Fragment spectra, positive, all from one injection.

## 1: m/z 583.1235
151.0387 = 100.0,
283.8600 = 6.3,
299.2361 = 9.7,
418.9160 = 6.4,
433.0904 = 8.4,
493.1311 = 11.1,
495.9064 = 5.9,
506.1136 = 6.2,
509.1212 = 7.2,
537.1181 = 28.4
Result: No annotation. RT 726 s.

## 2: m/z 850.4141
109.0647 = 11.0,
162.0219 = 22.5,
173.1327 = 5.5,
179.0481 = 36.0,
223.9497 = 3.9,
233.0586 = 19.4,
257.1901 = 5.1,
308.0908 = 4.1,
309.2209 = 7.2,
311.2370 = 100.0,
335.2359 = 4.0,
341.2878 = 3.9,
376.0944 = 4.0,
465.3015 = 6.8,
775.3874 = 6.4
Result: Unassigned. RT 731 s.

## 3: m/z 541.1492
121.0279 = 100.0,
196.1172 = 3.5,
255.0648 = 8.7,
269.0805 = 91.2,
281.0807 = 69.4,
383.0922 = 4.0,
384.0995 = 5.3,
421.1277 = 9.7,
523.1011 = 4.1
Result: No confident match or formula. RT 756 s.

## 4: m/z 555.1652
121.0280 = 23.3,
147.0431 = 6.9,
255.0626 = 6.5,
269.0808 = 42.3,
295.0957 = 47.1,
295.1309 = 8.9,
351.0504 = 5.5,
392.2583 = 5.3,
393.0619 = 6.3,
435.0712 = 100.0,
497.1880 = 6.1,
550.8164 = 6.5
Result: Unknown. RT 782 s.

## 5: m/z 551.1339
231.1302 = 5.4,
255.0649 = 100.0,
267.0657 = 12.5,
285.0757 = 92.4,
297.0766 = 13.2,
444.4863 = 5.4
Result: No annotation. RT 784 s.

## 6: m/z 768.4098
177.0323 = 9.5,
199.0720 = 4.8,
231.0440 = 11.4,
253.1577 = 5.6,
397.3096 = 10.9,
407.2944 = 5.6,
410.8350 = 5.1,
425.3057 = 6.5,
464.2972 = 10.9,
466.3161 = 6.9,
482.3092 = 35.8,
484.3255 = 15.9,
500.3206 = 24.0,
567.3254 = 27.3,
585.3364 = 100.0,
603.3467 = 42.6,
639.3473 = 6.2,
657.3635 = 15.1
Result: No annotation. RT 788 s.

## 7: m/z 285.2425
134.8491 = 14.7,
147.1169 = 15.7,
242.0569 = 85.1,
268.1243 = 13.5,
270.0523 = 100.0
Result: Unassigned. RT 836 s.

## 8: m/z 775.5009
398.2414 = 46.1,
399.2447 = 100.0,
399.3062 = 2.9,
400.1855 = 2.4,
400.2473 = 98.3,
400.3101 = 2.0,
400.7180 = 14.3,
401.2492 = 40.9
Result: Unassigned. RT 856 s.

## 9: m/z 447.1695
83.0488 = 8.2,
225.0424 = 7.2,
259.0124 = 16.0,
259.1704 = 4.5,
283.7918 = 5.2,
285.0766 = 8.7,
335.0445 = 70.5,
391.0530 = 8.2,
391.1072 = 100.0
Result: Unknown. RT 865 s.

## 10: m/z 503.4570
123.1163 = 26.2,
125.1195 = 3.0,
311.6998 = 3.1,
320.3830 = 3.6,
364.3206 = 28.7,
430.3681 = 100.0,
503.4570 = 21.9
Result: Unassigned. RT 940 s.

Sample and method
Mass spectrometer: Orbitrap Fusion
Run details: method: HSS T3 reversed-phase LC, positive ESI, Orbitrap Fusion; run type: pooled QC
Study: Sorghum Root Metabolomics
